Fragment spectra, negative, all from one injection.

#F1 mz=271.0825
71.014:790 C3H3O2- / 73.030:210 C3H5O2- (C9H10O5 lost) / 85.030:320 C4H5O2- (C8H10O5 lost) / 95.014:120 C5H3O2- (C7H12O5 lost) / 101.025:400 C4H5O3- (C8H10O4 lost) /
108.022:9999 C6H4O2-• / 109.030:1040 C6H5O2- (C6H10O5 lost) / 113.025:390 C5H5O3- (C7H10O4 lost) / 123.045:150 C7H7O2- (C5H8O5 lost) / 151.040:380 C8H7O3- (C4H8O4 lost) /
161.046:480 C6H9O5- (C6H6O2 lost) / 163.040:120 C9H7O3- (C3H8O4 lost)
Which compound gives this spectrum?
C12H16O7, seen as [M-H]-. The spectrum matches Arbutin, OCC1OC(Oc2ccc(O)cc2)C(O)C(O)C1O (MSI level 2). Stereochemistry is not determined. Compound class: Organic oxygen compounds / Organooxygen compounds. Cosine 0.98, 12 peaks. CE 27.5.

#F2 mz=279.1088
58.006:350 / 59.014:9999 C2H3O2- / 69.959:430 / 71.014:5048 C3H3O2- / 71.050:240 /
72.993:360 / 83.014:320 / 85.030:910 C4H5O2- (C7H14O6 lost) / 89.025:6518 C3H5O3- (C8H14O5 lost) / 95.014:400 C5H3O2- (C6H16O6 lost) /
99.045:1070 C5H7O2- (C6H12O6 lost) / 101.025:3640 C4H5O3- (C7H14O5 lost) / 113.025:2010 C5H5O3- (C6H14O5 lost) / 117.056:990 C5H9O3- (C6H10O5 lost) / 119.035:2710 C4H7O4- (C7H12O4 lost) /
149.046:220 / 179.056:340 / 279.109:9901 C11H19O8- precursor
What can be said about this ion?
Ion C11H19O8-, likely [M-H]- of C11H20O8; structure open. CE 27.5.

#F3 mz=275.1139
59.014:210 / 67.019:590 C4H3O- / 71.014:340 / 83.050:110 / 93.035:2780 C6H5O- (C6H14O6 lost) /
101.061:3889 C5H9O2- (C7H10O5 lost) / 111.009:150 / 111.045:520 C6H7O2- (C6H12O5 lost) / 125.024:130 / 137.024:640 C7H5O3- (C5H14O4 lost) /
155.035:490 C7H7O4- (C5H12O3 lost) / 173.046:9999 C7H9O5- (C5H10O2 lost) / 174.049:330 / 275.114:1269 C12H19O7- precursor
Best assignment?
Composition C12H19O7-; not identified further. Likely class: Organooxygen compounds. CE 27.5.

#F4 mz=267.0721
57.034:500 C3H5O- / 59.014:2829 C2H3O2- / 71.014:3559 C3H3O2- (C6H12O7 lost) / 72.993:460 C2HO3- (C7H14O6 lost) / 75.009:1629 C2H3O3- (C7H12O6 lost) /
85.030:3269 C4H5O2- (C5H10O7 lost) / 87.009:1610 C3H3O3- (C6H12O6 lost) / 89.024:1290 C3H5O3- (C6H10O6 lost) / 95.014:470 C5H3O2- (C4H12O7 lost) / 99.009:1070 C4H3O3- (C5H12O6 lost) /
103.004:360 C3H3O4- (C6H12O5 lost) / 113.025:4331 C5H5O3- (C4H10O6 lost) / 117.019:270 C4H5O4- (C5H10O5 lost) / 129.020:250 C5H5O4- (C4H10O5 lost) / 175.025:220 C6H7O6- (C3H8O3 lost) /
207.051:240 C7H11O7- (C2H4O2 lost) / 249.062:500 C9H13O8- (H2O lost) / 267.072:9999 C9H15O9- precursor
Annotation?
Ion C9H15O9-, likely [M-H]- of C9H16O9; structure open. CE 27.5.
Chance of each structure for C9H16O9 [M-H]-: O=C(O)C1OC(OCC(O)CO)C(O)C(O)C1O (in silico): 0.06; O=C(O)C1OC(C(O)C(O)CO)C(O)C(O)C1O: 0.05; O=C(O)C1OC(OC(CO)CO)C(O)C(O)C1O (in silico): 0.04; other: 0.85

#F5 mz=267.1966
57.035:130 C3H5O- / 59.014:260 C2H3O2- / 71.014:180 C3H3O2- (C13H24O lost) / 71.050:1490 C4H7O- (C12H20O2 lost) / 73.030:130 C3H5O2- (C13H22O lost) /
83.050:270 C5H7O- (C11H20O2 lost) / 97.030:100 / 98.956:500 / 101.025:120 C4H5O3- (C12H22 lost) / 119.035:110 /
121.030:240 C7H5O2- (C9H22O lost) / 195.176:230 C13H23O- (C3H4O2 lost) / 201.070:120 / 221.191:310 C15H25O- (CH2O2 lost) / 223.207:2539 C15H27O- (CO2 lost) /
224.210:140 / 249.187:710 C16H25O2- (H2O lost) / 267.197:9999 C16H27O3- precursor
Which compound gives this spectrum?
Composition C16H27O3-; not identified further. CE 27.5.

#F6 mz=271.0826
71.014:810 C3H3O2- / 73.029:270 C3H5O2- (C9H10O5 lost) / 85.030:450 C4H5O2- (C8H10O5 lost) / 95.014:190 C5H3O2- (C7H12O5 lost) / 99.009:110 C4H3O3- (C8H12O4 lost) /
101.025:420 C4H5O3- (C8H10O4 lost) / 108.022:9999 C6H4O2-• / 109.030:1070 C6H5O2- (C6H10O5 lost) / 113.025:380 C5H5O3- (C7H10O4 lost) / 121.030:100 C7H5O2- (C5H10O5 lost) /
123.009:110 / 123.046:180 C7H7O2- (C5H8O5 lost) / 133.029:110 C8H5O2- (C4H10O5 lost) / 151.040:390 C8H7O3- (C4H8O4 lost) / 161.046:470 C6H9O5- (C6H6O2 lost) /
163.040:170 C9H7O3- (C3H8O4 lost)
What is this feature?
[M-H]- of Arbutin (C12H16O7); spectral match. OCC1OC(Oc2ccc(O)cc2)C(O)C(O)C1O Stereochemistry is not determined. Compound class: Organic oxygen compounds > Organooxygen compounds. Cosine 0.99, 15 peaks. CE 27.5.

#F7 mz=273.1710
181.160:60 / 183.176:90 / 193.160:550 C13H21O- (CH4O4 lost) / 209.155:140 / 211.171:2400 C13H23O2- (CH2O3 lost) /
212.174:120 / 227.166:3720 C13H23O3- (CH2O2 lost) / 228.169:160 / 229.113:50 / 237.149:80 /
255.161:400 C14H23O4- (H2O lost) / 273.171:9999 C14H25O5- precursor
What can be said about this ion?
Composition C14H25O5-; not identified further. Likely class: Fatty Acyls. CE 27.5.

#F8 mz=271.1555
59.014:240 C2H3O2- / 71.050:130 C4H7O- / 83.050:240 C5H7O- (C9H16O4 lost) / 99.009:360 C4H3O3- (C10H20O2 lost) / 108.022:250 /
111.081:110 / 142.027:110 / 153.129:390 C10H17O- (C4H6O4 lost) / 191.144:150 C13H19O- (CH4O4 lost) / 209.155:1520 C13H21O2- (CH2O3 lost) /
225.149:150 C13H21O3- (CH2O2 lost) / 225.186:100 / 227.166:1450 C13H23O3- (CO2 lost) / 235.134:3960 C14H19O3- (2 H2O lost) / 236.138:190 /
253.145:4890 C14H21O4- (H2O lost) / 254.148:230 / 271.155:9999 C14H23O5- precursor
Identity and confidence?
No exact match. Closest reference: 4-Oxododecanedioic acid, O=C(O)CCCCCCCC(=O)CCC(=O)O ([M-H]- 243.1238), shifted by +28.0313 (+C2H4). (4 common, 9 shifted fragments) Likely C14H24O5, observed as [M-H]-. Probably C2H4 more (chain two carbons longer, or two methyls); the site is not known. The formula is firmer than the structure. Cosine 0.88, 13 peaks. CE 27.5.

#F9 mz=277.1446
59.014:620 C2H3O2- / 65.040:120 C5H5- / 101.024:60 / 107.050:150 C7H7O- (C9H14O3 lost) / 115.012:60 /
121.030:150 C7H5O2- (C9H16O2 lost) / 135.046:720 C8H7O2- (C8H14O2 lost) / 152.919:70 / 163.113:420 C11H15O- (C5H6O3 lost) / 175.113:80 /
189.129:110 / 194.927:80 / 205.124:110 / 215.144:450 C15H19O- (CH2O3 lost) / 231.139:2759 C15H19O2- (CH2O2 lost) /
232.143:160 / 233.155:1789 C15H21O2- (CO2 lost) / 277.145:9999 C16H21O4- precursor
Identity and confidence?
Composition C16H21O4-; not identified further. CE 27.5.

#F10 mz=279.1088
58.006:210 / 59.014:4680 C2H3O2- / 71.014:2170 C3H3O2- / 71.050:550 C4H7O- / 72.993:140 /
85.030:530 C4H5O2- (C7H14O6 lost) / 89.024:2519 C3H5O3- (C8H14O5 lost) / 95.014:130 / 99.045:2120 C5H7O2- (C6H12O6 lost) / 101.025:1579 C4H5O3- (C7H14O5 lost) /
113.025:910 C5H5O3- (C6H14O5 lost) / 117.056:3420 C5H9O3- (C6H10O5 lost) / 119.035:1060 C4H7O4- (C7H12O4 lost) / 143.035:130 / 159.066:150 /
161.046:110 / 179.056:220 C6H11O6- (C5H8O2 lost) / 279.109:9999 C11H19O8- precursor
Annotation?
Ion C11H19O8-, likely [M-H]- of C11H20O8; structure open. CE 27.5.

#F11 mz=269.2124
223.207:80 C15H27O- (CH2O2 lost) / 225.222:110 C15H29O- (CO2 lost) / 251.202:190 C16H27O2- (H2O lost) / 269.212:9999 C16H29O3- precursor
Best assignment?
Composition C16H29O3-; not identified further. CE 27.5.

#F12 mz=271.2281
57.034:90 C3H5O- / 70.060:60 / 108.022:50 / 195.175:80 C13H23O- (C3H8O2 lost) / 209.191:170 C14H25O- (C2H6O2 lost) /
211.207:220 C14H27O- (C2H4O2 lost) / 253.181:110 / 253.216:140 / 271.228:9999 C16H31O3- precursor
What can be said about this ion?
Composition C16H31O3-; not identified further. Likely class: Fatty Acyls. CE 27.5.

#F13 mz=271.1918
209.191:6000 C14H25O- (CH2O3 lost) / 210.195:260 / 227.202:180 / 253.181:4689 C15H25O3- (H2O lost) / 254.184:230 /
271.192:9999 C15H27O4- precursor
What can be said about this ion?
Composition C15H27O4-; not identified further. Likely class: Fatty Acyls. CE 27.5.

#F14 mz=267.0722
57.034:360 C3H5O- / 59.014:2459 C2H3O2- / 69.922:320 / 71.014:3239 C3H3O2- (C6H12O7 lost) / 72.993:380 C2HO3- (C7H14O6 lost) /
75.009:1420 C2H3O3- (C7H12O6 lost) / 85.030:2749 C4H5O2- (C5H10O7 lost) / 87.009:1510 C3H3O3- (C6H12O6 lost) / 89.025:1070 C3H5O3- (C6H10O6 lost) / 95.014:470 C5H3O2- (C4H12O7 lost) /
99.009:830 C4H3O3- (C5H12O6 lost) / 101.025:280 C4H5O3- (C5H10O6 lost) / 105.019:230 C3H5O4- (C6H10O5 lost) / 113.025:3679 C5H5O3- (C4H10O6 lost) / 117.019:250 C4H5O4- (C5H10O5 lost) /
175.025:250 C6H7O6- (C3H8O3 lost) / 249.062:480 C9H13O8- (H2O lost) / 267.072:9999 C9H15O9- precursor
What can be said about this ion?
Ion C9H15O9-, likely [M-H]- of C9H16O9; structure open. CE 27.5.
Chance of each structure for C9H16O9 [M-H]-: O=C(O)C1OC(OCC(O)CO)C(O)C(O)C1O (in silico): 0.06; O=C(O)C1OC(C(O)C(O)CO)C(O)C(O)C1O: 0.05; O=C(O)C1OC(OC(CO)CO)C(O)C(O)C1O (in silico): 0.04; other: 0.85

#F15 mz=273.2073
59.014:150 C2H3O2- / 197.191:300 C13H25O- (C2H4O3 lost) / 209.192:50 C14H25O- (CH2O2 + H2O lost) / 225.188:80 / 227.203:150 C14H27O2- (CH2O2 lost) /
237.187:90 C15H25O2- (2 H2O lost) / 253.181:60 / 255.197:990 C15H27O3- (H2O lost) / 256.200:50 / 271.192:400 /
273.207:9999 C15H29O4- precursor
What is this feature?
Composition C15H29O4-; not identified further. Likely class: Fatty Acyls. CE 27.5.

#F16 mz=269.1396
57.034:110 / 59.014:140 / 69.035:120 / 71.050:220 / 181.159:280 /
207.139:500 C13H19O2- (CH2O3 lost) / 225.150:9999 C13H21O3- (CO2 lost) / 226.153:490 / 251.129:560 C14H19O4- (H2O lost) / 251.167:130 /
269.140:6410 C14H21O5- precursor
What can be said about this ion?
Composition C14H21O5-; not identified further. CE 27.5.

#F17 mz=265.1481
79.957:180 / 96.960:9999 HO4S- (C12H24 lost) / 265.148:7978 C12H25O4S- precursor
What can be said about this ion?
Dodecyl sulfate, CCCCCCCCCCCCOS(=O)(=O)O or a close isomer (C12H26O4S, [M-H]-). Likely class: Organic sulfuric acids and derivatives. CE 27.5.
Chance of each structure for C12H26O4S [M-H]-: Dodecyl sulfate, CCCCCCCCCCCCOS(=O)(=O)O: 0.91; other: 0.09

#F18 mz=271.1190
59.014:100 / 71.014:2490 C3H3O2- / 83.050:80 / 108.022:270 / 137.097:2459 C9H13O- (C4H6O5 lost) /
153.093:290 / 163.113:2290 C11H15O- (C2H4O5 lost) / 165.129:1450 C11H17O- (C2H2O5 lost) / 181.087:7768 C10H13O3- (C3H6O3 lost) / 182.090:240 /
183.139:1639 C11H19O2- (C2O4 lost) / 209.118:3110 C12H17O3- (CH2O3 lost) / 210.121:90 / 227.129:370 C12H19O4- (CO2 lost) / 227.165:120 /
253.108:3149 C13H17O5- (H2O lost) / 254.112:140 / 271.119:9999 C13H19O6- precursor
What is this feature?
Ion C13H19O6-, likely [M-H]- of C13H20O6; structure open. CE 27.5.

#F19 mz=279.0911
72.004:290 / 72.975:490 C2HOS- / 87.009:2480 C3H3O3- (C8H16O3S lost) / 90.986:9999 C2H3O2S- (C9H16O4 lost) / 117.002:230 /
129.075:8339 C7H13S- (C4H6O6 lost) / 135.012:580 C4H7O3S- (C7H12O3 lost) / 145.070:320 / 147.085:8188 C7H15OS- (C4H4O5 lost) / 148.088:370 /
160.991:280 / 173.064:1870 C8H13O2S- (C3H6O4 lost) / 179.002:2839 C5H7O5S- (C6H12O lost) / 191.075:2080 C8H15O3S- (C3H4O3 lost) / 217.091:2820 C10H17O3S- (CH2O3 lost) /
235.100:1230 / 261.080:1010 C11H17O5S- (H2O lost) / 279.091:2060 C11H19O6S- precursor
Which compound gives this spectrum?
Ion C11H19O6S-, likely [M-H]- of C11H20O6S; structure open. CE 27.5.
Chance of each structure for C11H20O6S [M-H]-: CCCCCC(O)C(SCC(O)C(=O)O)C(=O)O (in silico): 0.12; other: 0.88

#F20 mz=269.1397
57.035:200 / 59.014:9999 C2H3O2- / 83.050:130 / 87.009:140 / 99.045:440 C5H7O2- (C9H14O3 lost) /
109.066:170 / 163.113:120 / 165.129:1200 C11H17O- (C3H4O4 lost) / 189.129:240 / 191.109:140 /
207.139:1970 C13H19O2- (CH2O3 lost) / 209.118:2359 C12H17O3- (C2H4O2 lost) / 225.150:1250 C13H21O3- (CO2 lost) / 251.129:770 C14H19O4- (H2O lost) / 269.140:7480 C14H21O5- precursor
What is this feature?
Composition C14H21O5-; not identified further. CE 27.5.

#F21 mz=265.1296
55.019:740 C3H3O- / 57.035:840 C3H5O- / 59.014:6982 C2H3O2- / 71.014:9999 C3H3O2- (C8H18O5 lost) / 73.030:3530 C3H5O2- (C8H16O5 lost) /
83.014:1780 C4H3O2- (C7H18O5 lost) / 85.030:5458 C4H5O2- (C7H16O5 lost) / 89.024:2680 C3H5O3- (C8H16O4 lost) / 93.035:950 C6H5O- (C5H16O6 lost) / 95.014:820 C5H3O2- (C6H18O5 lost) /
99.009:1200 C4H3O3- (C7H18O4 lost) / 101.025:9608 C4H5O3- (C7H16O4 lost) / 113.025:4279 C5H5O3- (C6H16O4 lost) / 119.035:1020 C4H7O4- (C7H14O3 lost) / 137.025:1269 C7H5O3- (C4H16O4 lost) /
159.030:880 / 161.046:4340 C6H9O5- (C5H12O2 lost) / 265.129:3230 C11H21O7- precursor
What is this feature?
Composition C11H21O7-; not identified further. Likely class: Fatty Acyls. CE 27.5.

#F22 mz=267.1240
57.035:1369 C3H5O- / 59.014:9999 C2H3O2- / 71.014:220 / 71.050:400 C4H7O- (C10H12O4 lost) / 79.957:160 /
83.051:200 / 87.009:160 / 152.011:300 / 153.092:180 / 161.133:320 /
163.113:1220 C11H15O- (C3H4O4 lost) / 179.144:870 C12H19O- (C2O4 lost) / 205.123:960 C13H17O2- (CH2O3 lost) / 207.102:360 / 223.134:5927 C13H19O3- (CO2 lost) /
224.137:290 / 236.096:300 / 267.124:2590 C14H19O5- precursor
Which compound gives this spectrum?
Ion C14H19O5-, likely [M-H]- of C14H20O5; structure open. CE 27.5.

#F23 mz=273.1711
57.035:350 C3H5O- / 59.014:180 C2H3O2- / 83.050:560 C5H7O- (C9H18O4 lost) / 85.066:290 C5H9O- (C9H16O4 lost) / 99.082:170 C6H11O- (C8H14O4 lost) /
101.061:180 C5H9O2- (C9H16O3 lost) / 111.082:180 C7H11O- (C7H14O4 lost) / 125.097:220 C8H13O- (C6H12O4 lost) / 145.051:200 C6H9O4- (C8H16O lost) / 145.087:130 C7H13O3- (C7H12O2 lost) /
173.082:140 C8H13O4- (C6H12O lost) / 193.160:2490 C13H21O- (CH4O4 lost) / 211.170:160 C13H23O2- (CH2O3 lost) / 229.182:250 C13H25O3- (CO2 lost) / 237.150:2829 C14H21O3- (2 H2O lost) /
238.153:130 / 255.160:2661 C14H23O4- (H2O lost) / 273.171:9999 C14H25O5- precursor
What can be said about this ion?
Composition C14H25O5-; not identified further. Likely class: Fatty Acyls. CE 27.5.

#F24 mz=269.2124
57.034:60 C3H5O- / 186.956:60 / 209.191:140 C14H25O- (C2H4O2 lost) / 225.222:120 C15H29O- (CO2 lost) / 269.212:9999 C16H29O3- precursor
What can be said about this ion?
Composition C16H29O3-; not identified further. CE 27.5.

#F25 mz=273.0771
99.009:1190 C4H3O3- (C11H10O2 lost) / 118.043:300 / 148.017:310 / 161.025:960 C9H5O3- (C6H8O2 lost) / 173.025:260 /
173.118:1470 / 174.033:490 / 176.012:1090 / 189.020:440 / 190.027:1620 C10H6O4-• /
201.020:2700 / 202.027:1140 C11H6O4-• / 215.035:2380 C12H7O4- (C3H6O lost) / 216.008:430 / 216.043:1620 C12H8O4-• /
245.082:9999 C14H13O4- (CO lost) / 246.086:600 / 273.077:8759 C15H13O5- precursor
Which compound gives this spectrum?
Composition C15H13O5-; not identified further. CE 27.5.

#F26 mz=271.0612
111.082:360 / 143.050:1590 C10H7O- (C5H4O4 lost) / 157.066:310 C11H9O- (C4H2O4 lost) / 167.050:390 C12H7O- (C3H4O4 lost) / 180.058:380 /
181.066:640 C13H9O- (C2H2O4 lost) / 183.046:370 C12H7O2- (C3H4O3 lost) / 183.082:530 C13H11O- (C2O4 lost) / 185.061:1830 C12H9O2- (C3H2O3 lost) / 197.061:430 C13H9O2- (C2H2O3 lost) /
208.054:370 / 209.061:1410 C14H9O2- (CH2O3 lost) / 211.040:470 C13H7O3- (C2H4O2 lost) / 225.056:1250 C14H9O3- (CH2O2 lost) / 227.071:6430 C14H11O3- (CO2 lost) /
253.051:9999 C15H9O4- (H2O lost) / 254.054:510 / 271.061:6650 C15H11O5- precursor
Which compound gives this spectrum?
Putatively Thunberginol c (C15H12O5, [M-H]-): c1cc(O)ccc1C1Cc2cc(O)cc(O)c2C(=O)O1. Belongs to Benzenoids > Benzene and substituted derivatives. CE 27.5.

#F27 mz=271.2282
225.223:470 C15H29O- (CH2O2 lost) / 253.217:190 C16H29O2- (H2O lost) / 269.212:80 / 271.228:9999 C16H31O3- precursor
Identity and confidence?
Composition C16H31O3-; not identified further. Likely class: Fatty Acyls. CE 27.5.

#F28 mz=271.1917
58.006:110 / 59.014:360 C2H3O2- / 68.996:150 / 71.083:130 / 108.022:200 C6H4O2-• /
112.986:150 / 125.025:110 C6H5O3- (C9H22O lost) / 176.988:180 / 195.175:180 C13H23O- (C2H4O3 lost) / 197.191:430 C13H25O- (C2H2O3 lost) /
207.173:80 / 209.155:80 C13H21O2- (C2H6O2 lost) / 209.191:120 C14H25O- (CH2O3 lost) / 225.186:660 C14H25O2- (CH2O2 lost) / 241.181:420 C14H25O3- (CH2O lost) /
253.182:420 C15H25O3- (H2O lost) / 269.175:140 / 271.192:9999 C15H27O4- precursor
What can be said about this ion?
Composition C15H27O4-; not identified further. CE 27.5.

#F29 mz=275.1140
78.959:100 / 93.035:160 / 101.061:9999 C5H9O2- (C7H10O5 lost) / 102.065:200 / 111.045:130 /
155.035:160 / 173.046:250 / 275.114:660 C12H19O7- precursor
What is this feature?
Ion C12H19O7-, likely [M-H]- of C12H20O7; structure open. Likely class: Organooxygen compounds. CE 27.5.
Chance of each structure for C12H20O7 [M-H]-: CC(C)CC(=O)OC1CC(O)(C(=O)O)CC(O)C1O (in silico): 0.06; CCC(C)C(=O)OC1CC(O)(C(=O)O)CC(O)C1O (in silico): 0.05; CCCCC(=O)OC1CC(O)(C(=O)O)CC(O)C1O (in silico): 0.03; other: 0.86

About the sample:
Source given for the study: Ilex latifolia
Instrument: Q Exactive
Title: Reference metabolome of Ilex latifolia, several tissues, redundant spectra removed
